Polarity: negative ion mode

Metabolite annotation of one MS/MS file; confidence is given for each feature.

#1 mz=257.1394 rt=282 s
163.1129[90] (C11H15O- (C2H6O4 lost))
181.1235[54] (C11H17O2- (C2H4O3 lost))
195.1391[100] (C12H19O2- (CH2O3 lost))
213.1497[94] (C12H21O3- (CO2 lost))
225.1133[76] (C12H17O4- (CH4O lost))
257.1397[92] (C13H21O5- precursor)
Interpretation: Likely formula C13H22O5 ([M-H]-, ion C13H21O5-).

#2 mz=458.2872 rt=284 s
72.0453[53] (C3H6NO-)
74.0246[71] (C2H4NO2-)
129.1034[46] (C6H13N2O-)
186.1249[59] (C8H16N3O2-)
286.1411[31] (C12H20N3O5- (C10H20O2 lost))
414.2612[100] (C20H36N3O6- (C2H4O lost))
458.2874[99] (C22H40N3O7- precursor)
Interpretation: Likely formula C22H41N3O7 ([M-H]-, ion C22H40N3O7-).

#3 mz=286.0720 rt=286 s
123.0452[6] (C7H7O2- (C8H5NO3 lost))
136.0404[21] (C7H6NO2- (C8H6O3 lost))
243.0536[6]
244.0809[30]
258.0774[100] (C14H12NO4- (CO lost))
286.0725[19] (C15H12NO5- precursor)
Interpretation: Likely formula C15H13NO5 ([M-H]-, ion C15H12NO5-).
Structure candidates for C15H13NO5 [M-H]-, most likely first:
  0.22 N-(1,3-benzodioxol-5-yl)-2-hydroxy-4-methoxybenzamide, COc1ccc(C(=O)Nc2ccc3c(c2)OCO3)c(O)c1
  0.78 not listed

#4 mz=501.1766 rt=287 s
117.0192[4] (C4H5O4-)
311.1657[6] (C20H23O3- (C6H6O7 lost))
355.1544[7] (C21H23O5- (C5H6O5 lost))
367.1922[15] (C23H27O4- (C3H2O6 lost))
411.1814[16] (C24H27O6- (C2H2O4 lost))
455.1715[100] (C25H27O8- (CH2O2 lost))
501.1770[59] (C26H29O10- precursor)
Interpretation: Dehydroaustinol, C25H28O8, [M+HCOO]-, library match (level 2). SMILES C=C1C2(C=CC(=O)OC2(C)C)CCC2(C)C13OC14C(=O)OC(C)(C(=C)C12C(=O)OC4C)C3O. Class: Organoheterocyclic compounds > Furopyrans.

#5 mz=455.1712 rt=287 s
73.0294[8] (C3H5O2-)
117.0194[29] (C4H5O4-)
135.0816[9] (C9H11O-)
161.0971[12] (C11H13O-)
189.1285[8] (C13H17O-)
251.1441[8] (C18H19O-)
265.1599[8] (C19H21O- (C6H6O7 lost))
267.1752[19] (C19H23O- (C6H4O7 lost))
311.1653[40] (C20H23O3- (C5H4O5 lost))
323.2018[11] (C22H27O2- (C3O6 lost))
355.1554[48] (C21H23O5- (C4H4O3 lost))
367.1916[100] (C23H27O4- (C2O4 lost))
411.1812[74] (C24H27O6- (CO2 lost))
455.1714[69] (C25H27O8- precursor)
Interpretation: Ion formula C25H27O8-; adduct and structure open. Likely class: Furopyrans.

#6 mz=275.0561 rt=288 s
109.0296[40] (C6H5O2- (C8H6O4 lost))
123.0089[30]
123.0453[42] (C7H7O2- (C7H4O4 lost))
124.0167[13] (C6H4O3-•)
137.0246[100] (C7H5O3- (C7H6O3 lost))
151.0038[24]
152.0117[29] (C7H4O4-•)
275.0563[60] (C14H11O6- precursor)
Interpretation: Ion formula C14H11O6-; adduct and structure open. Likely class: Benzene and substituted derivatives.

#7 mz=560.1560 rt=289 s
109.0295[3]
123.0451[4]
136.0405[14] (C7H6NO2-)
137.0246[5] (C7H5O3-)
243.0522[4]
244.0379[18] (C13H8O5-•)
258.0773[100] (C14H12NO4-)
259.0612[60] (C14H11O5-)
300.0878[71] (C16H14NO5-)
Interpretation: Ion formula probably C30H26NO10-.

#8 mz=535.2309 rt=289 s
78.9589[100] (O3P-)
96.9696[15] (H2O4P-)
152.9958[15] (C3H6O5P-)
165.1283[3]
171.1028[23] (C9H15O3-)
183.1391[11] (C11H19O2-)
307.0954[4] (C12H20O7P-)
363.1214[5] (C15H24O8P- (C9H16O3 lost))
535.2320[97] (C24H40O11P- precursor)
Interpretation: Likely formula C24H41O11P ([M-H]-, ion C24H40O11P-). Likely class: Glycerophospholipids.

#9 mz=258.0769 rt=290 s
105.0347[4] (C7H5O- (C7H7NO3 lost))
108.0457[2] (C6H6NO- (C8H6O3 lost))
109.0296[1] (C6H5O2- (C8H7NO2 lost))
123.0453[7] (C7H7O2- (C7H5NO2 lost))
136.0405[24] (C7H6NO2- (C7H6O2 lost))
137.0246[2] (C7H5O3- (C7H7NO lost))
149.0245[4] (C8H5O3- (C6H7NO lost))
152.0353[2] (C7H6NO3- (C7H6O lost))
187.0774[2] (C12H11O2- (C2HNO2 lost))
212.0718[2] (C13H10NO2- (CH2O2 lost))
240.0669[3] (C14H10NO3- (H2O lost))
242.0601[3]
243.0538[6] (C13H9NO4-•)
258.0773[100] (C14H12NO4- precursor)
Interpretation: Ion formula C14H12NO4-; adduct and structure open.

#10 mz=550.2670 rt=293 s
115.0875[17] (C5H11N2O-)
119.0500[22] (C8H7O-)
144.0452[20] (C9H6NO-)
172.0401[14] (C10H6NO2-)
179.1188[43] (C10H15N2O-)
196.1452[35] (C10H18N3O-)
214.1559[25] (C10H20N3O2-)
253.1669[24] (C12H21N4O2-)
377.2191[25] (C19H29N4O4- (C10H7NO2 lost))
550.2676[100] (C29H36N5O6- precursor)
Interpretation: Likely formula C29H37N5O6 ([M-H]-, ion C29H36N5O6-).

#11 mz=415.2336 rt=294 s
125.0972[66] (C8H13O-)
171.1028[84] (C9H15O3-)
187.0977[35] (C9H15O4-)
243.1239[20] (C12H19O5- (C9H16O3 lost))
261.1346[34] (C12H21O6- (C9H14O2 lost))
415.2340[100] (C21H35O8- precursor)
Interpretation: Ion formula C21H35O8-; adduct and structure open. Likely class: Fatty Acyls.

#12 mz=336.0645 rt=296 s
136.0403[14] (C7H6NO2-)
216.0667[4]
240.0669[5] (C14H10NO3- (C2H5ClO2 lost))
243.0539[9]
258.0771[79] (C14H12NO4- (C2H3ClO lost))
300.0877[100] (C16H14NO5- (HCl lost))
Interpretation: Likely formula C16H15NO5 ([M+Cl]-, ion C16H15ClNO5-). Likely class: Benzene and substituted derivatives.

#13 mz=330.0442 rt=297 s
57.9753[5] (CNS-)
81.9755[12] (C3NS-)
179.0048[7]
225.0434[11] (C13H7NO3-•)
282.0232[8] (C15H8NO3S- (CH4O2 lost))
285.0104[8]
300.0338[100] (C15H10NO4S- (CH2O lost))
330.0443[22] (C16H12NO5S- precursor)
Interpretation: Likely formula C16H13NO5S ([M-H]-, ion C16H12NO5S-).

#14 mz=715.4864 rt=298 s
116.0718[38] (C5H10NO2-)
129.1034[92] (C6H13N2O-)
173.0932[4] (C7H13N2O3-)
185.1293[4]
229.1192[5] (C10H17N2O4-)
357.2398[100] (C18H33N2O5-)
Interpretation: Ion formula C36H67N4O10-; adduct and structure open. Likely class: Carboxylic acids and derivatives.

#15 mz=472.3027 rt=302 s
58.0295[17] (C2H4NO-)
130.0872[44] (C6H12NO2-)
143.1189[65] (C7H15N2O-)
187.1085[8] (C8H15N2O3-)
200.1405[50] (C9H18N3O2-)
200.1650[9] (C11H22NO2-)
286.1408[18] (C12H20N3O5- (C11H22O2 lost))
300.1568[8] (C13H22N3O5- (C10H20O2 lost))
428.2766[100] (C21H38N3O6- (C2H4O lost))
472.3032[37] (C23H42N3O7- precursor)
Interpretation: Likely formula C23H43N3O7 ([M-H]-, ion C23H42N3O7-). Likely class: Polypeptides.

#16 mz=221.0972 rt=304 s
115.0554[9] (C9H7- (C7H6O lost))
143.0503[72] (C10H7O- (C6H6 lost))
191.0867[17] (C15H11- (CH2O lost))
203.0868[29] (C16H11- (H2O lost))
221.0975[100] (C16H13O- precursor)
Interpretation: Likely formula C16H14O ([M-H]-, ion C16H13O-).
Structure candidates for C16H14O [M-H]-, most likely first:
  0.07 OC1=Cc2ccccc2C(c2ccccc2)C1 (in silico)
  0.06 OC1=Cc2ccccc2CC1c1ccccc1 (in silico)
  0.04 2-benzylidene-1,3-dihydroinden-1-ol, OC1C(=Cc2ccccc2)Cc2ccccc21
  0.03 1-phenyl-2H-naphthalen-1-ol, OC1(c2ccccc2)CC=Cc2ccccc21
  0.80 not listed

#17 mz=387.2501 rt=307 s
74.0247[36] (C2H4NO2-)
87.0564[100] (C3H7N2O-)
112.0405[4] (C5H6NO2-)
113.0721[13] (C5H9N2O-)
131.0462[6] (C4H7N2O3-)
143.0827[6] (C6H11N2O2-)
173.0569[5] (C6H9N2O4-)
187.0725[13] (C7H11N2O4-)
286.2026[4] (C15H28NO4- (C4H7NO2 lost))
343.2238[47] (C17H31N2O5- (C2H4O lost))
387.2502[42] (C19H35N2O6- precursor)
Interpretation: Likely formula C19H36N2O6 ([M-H]-, ion C19H35N2O6-). Likely class: Carboxylic acids and derivatives.
Structure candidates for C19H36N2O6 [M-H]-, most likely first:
  0.11 CCCCCCCCCCC(O)CC(=O)NCC(=O)NC(C(=O)O)C(C)O (in silico)
  0.06 CCCCCCCCCC(O)CC(=O)NC(C)C(=O)NC(C(=O)O)C(C)O (in silico)
  0.03 CCCCCCCCCCC(O)CC(=O)NC(C(=O)NCC(=O)O)C(C)O (in silico)
  0.80 not listed

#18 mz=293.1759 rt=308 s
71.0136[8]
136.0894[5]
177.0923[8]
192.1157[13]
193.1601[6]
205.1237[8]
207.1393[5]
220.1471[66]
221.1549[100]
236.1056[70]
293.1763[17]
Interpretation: Unknown.

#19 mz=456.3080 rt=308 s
58.0295[11] (C2H4NO-)
73.0406[6] (C2H5N2O-)
130.0874[57] (C6H12NO2-)
185.1660[39] (C10H21N2O-)
242.1874[19] (C12H24N3O2-)
328.1878[16] (C15H26N3O5- (C8H16O lost))
438.2978[6] (C23H40N3O5- (H2O lost))
456.3084[100] (C23H42N3O6- precursor)
Interpretation: Likely formula C23H43N3O6 ([M-H]-, ion C23H42N3O6-).

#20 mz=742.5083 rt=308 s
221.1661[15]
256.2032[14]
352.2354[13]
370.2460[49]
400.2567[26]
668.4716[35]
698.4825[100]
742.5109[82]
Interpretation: Unknown.

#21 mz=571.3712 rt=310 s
74.0245[8] (C2H4NO2-)
115.0513[12] (C4H7N2O2-)
242.1876[9] (C12H24N3O2-)
299.2088[6] (C14H27N4O3-)
385.2087[6] (C17H29N4O6- (C11H22O2 lost))
527.3453[21] (C26H47N4O7- (C2H4O lost))
571.3714[100] (C28H51N4O8- precursor)
Interpretation: Likely formula C28H52N4O8 ([M-H]-, ion C28H51N4O8-).

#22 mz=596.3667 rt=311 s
73.0405[11] (C2H5N2O-)
88.0403[23] (C3H6NO2-)
112.0405[8] (C5H6NO2-)
129.0670[18] (C5H9N2O2-)
151.0877[29] (C8H11N2O-)
168.1144[69] (C8H14N3O-)
186.1249[14] (C8H16N3O2-)
225.1359[19] (C10H17N4O2-)
281.1617[13] (C13H21N4O3-)
293.2126[11] (C18H29O3-)
299.1727[100] (C13H23N4O4-)
368.1940[15] (C16H26N5O5-)
427.2925[16] (C21H39N4O5- (C8H11NO3 lost))
552.3408[57] (C27H46N5O7- (C2H4O lost))
Interpretation: Likely formula C29H51N5O8 ([M-H]-, ion C29H50N5O8-).

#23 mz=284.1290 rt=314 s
73.0294[10] (C3H5O2-)
109.0659[5] (C7H9O- (C10H9NO2 lost))
116.0506[8] (C8H6N- (C9H12O3 lost))
174.0560[7] (C10H8NO2- (C7H10O lost))
208.1132[12] (C15H14N- (C2H4O3 lost))
284.1292[100] (C17H18NO3- precursor)
Interpretation: Ion formula C17H18NO3-; adduct and structure open.

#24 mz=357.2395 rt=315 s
88.0404[100] (C3H6NO2-)
101.0722[69] (C4H9N2O-)
201.0883[20] (C8H13N2O4- (C10H20O lost))
357.2389[69] (C18H33N2O5- precursor)
Interpretation: Likely formula C18H34N2O5 ([M-H]-, ion C18H33N2O5-). Likely class: Carboxylic acids and derivatives.
Structure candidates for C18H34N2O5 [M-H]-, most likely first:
  0.10 CCCCCCCCCC(O)CC(=O)NC(C)C(=O)NC(C)C(=O)O (in silico)
  0.90 not listed

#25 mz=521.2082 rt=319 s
116.0506[7] (C8H6N-)
155.0377[16]
180.0817[7] (C13H10N-)
311.0828[49] (C20H11N2O2-)
338.1071[9] (C22H14N2O2-•)
339.0768[12] (C21H11N2O3- (C11H18O2 lost))
340.0851[14] (C21H12N2O3-•)
349.0951[7] (C20H15NO5-•)
365.1330[7] (C29H17- (C3H12N2O5 lost))
409.1559[29] (C26H21N2O3- (C6H8O2 lost))
451.1667[31] (C28H23N2O4- (C4H6O lost))
463.1673[18] (C29H23N2O4- (C3H6O lost))
503.1978[26] (C32H27N2O4- (H2O lost))
521.2074[100] (C32H29N2O5- precursor)
Interpretation: Ion formula C32H29N2O5-; adduct and structure open.

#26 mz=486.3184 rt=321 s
58.0295[22] (C2H4NO-)
72.0453[15] (C3H6NO-)
73.0405[9] (C2H5N2O-)
74.0245[57] (C2H4NO2-)
129.1034[41] (C6H13N2O-)
155.0826[11] (C7H11N2O2-)
155.1191[9] (C8H15N2O-)
173.0931[9] (C7H13N2O3-)
186.1248[62] (C8H16N3O2-)
272.1254[18] (C11H18N3O5-)
286.1413[9] (C12H20N3O5-)
442.2925[93] (C22H40N3O6- (C2H4O lost))
486.3188[100] (C24H44N3O7- precursor)
Interpretation: Likely formula C24H45N3O7 ([M-H]-, ion C24H44N3O7-). Likely class: Polypeptides.
Structure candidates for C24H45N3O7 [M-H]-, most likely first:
  0.06 CCCCCCCCCCC(O)CC(=O)NC(C(=O)NC(C(=O)NCC(=O)O)C(C)C)C(C)O (in silico)
  0.05 CCCCCCCCCCC(O)CC(=O)NCC(=O)NC(C(=O)NC(C(=O)O)C(C)O)C(C)C (in silico)
  0.04 CCCCCCCCCCC(O)CC(=O)NC(C(=O)NC(C(=O)NCC(=O)O)C(C)O)C(C)C (in silico)
  0.85 not listed

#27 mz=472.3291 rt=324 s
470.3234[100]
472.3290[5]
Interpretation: Unassigned.

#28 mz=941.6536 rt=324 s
470.3234[100] (C24H44N3O6-)
471.3263[28]
472.3290[5]
506.2997[3]
941.6538[5] (C48H89N6O12- precursor)
Interpretation: Ion formula C48H89N6O12-; adduct and structure open. This ion alone may not settle the call.

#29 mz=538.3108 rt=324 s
130.0874[26] (C6H12NO2-)
350.1697[74] (C15H25N3NaO5- (C10H20O3 lost))
364.1855[52] (C16H27N3NaO5- (C9H18O3 lost))
470.3235[100] (C24H44N3O6- (CHNaO2 lost))
492.3083[21]
538.3126[39] (C25H45N3NaO8- precursor)
Interpretation: Ion formula C25H45N3NaO8-; adduct and structure open. This ion alone may not settle the call.

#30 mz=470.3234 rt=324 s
58.0295[5] (C2H4NO-)
72.0453[10] (C3H6NO-)
73.0406[5] (C2H5N2O-)
130.0874[51] (C6H12NO2-)
143.1192[2] (C7H15N2O-)
155.0826[3] (C7H11N2O2-)
168.0901[3]
185.1660[31] (C10H21N2O-)
229.1553[4] (C11H21N2O3-)
242.1876[15] (C12H24N3O2-)
328.1878[9] (C15H26N3O5- (C9H18O lost))
342.2033[14] (C16H28N3O5- (C8H16O lost))
452.3134[4] (C24H42N3O5- (H2O lost))
470.3236[100] (C24H44N3O6- precursor)
Interpretation: Ion formula C24H44N3O6-; adduct and structure open. Possibly an in-source product of 29.

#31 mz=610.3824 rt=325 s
73.0406[12] (C2H5N2O-)
88.0404[16] (C3H6NO2-)
129.0672[20] (C5H9N2O2-)
151.0879[27] (C8H11N2O-)
168.1145[65] (C8H14N3O-)
186.1250[13] (C8H16N3O2-)
225.1360[18] (C10H17N4O2-)
281.1622[13] (C13H21N4O3-)
299.1726[100] (C13H23N4O4-)
341.2194[24] (C16H29N4O4-)
368.1941[21] (C16H26N5O5-)
566.3564[41] (C28H48N5O7- (C2H4O lost))
580.3730[10] (C29H50N5O7- (CH2O lost))
610.3818[11] (C30H52N5O8- precursor)
Interpretation: Likely formula C30H53N5O8 ([M-H]-, ion C30H52N5O8-).

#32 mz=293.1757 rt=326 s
136.0894[93] (C9H12O-•)
192.1157[44] (C12H16O2-•)
193.1599[100] (C13H21O- (C4H4O3 lost))
249.1861[34] (C16H25O2- (CO2 lost))
293.1760[81] (C17H25O4- precursor)
Interpretation: Likely formula C17H26O4 ([M-H]-, ion C17H25O4-).

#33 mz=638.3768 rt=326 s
88.0403[5] (C3H6NO2-)
327.2039[12] (C15H27N4O4-)
467.3228[5]
592.3719[100] (C30H50N5O7- (CH2O2 lost))
Interpretation: Ion formula C31H52N5O9-; adduct and structure open. Likely class: Peptidomimetics.
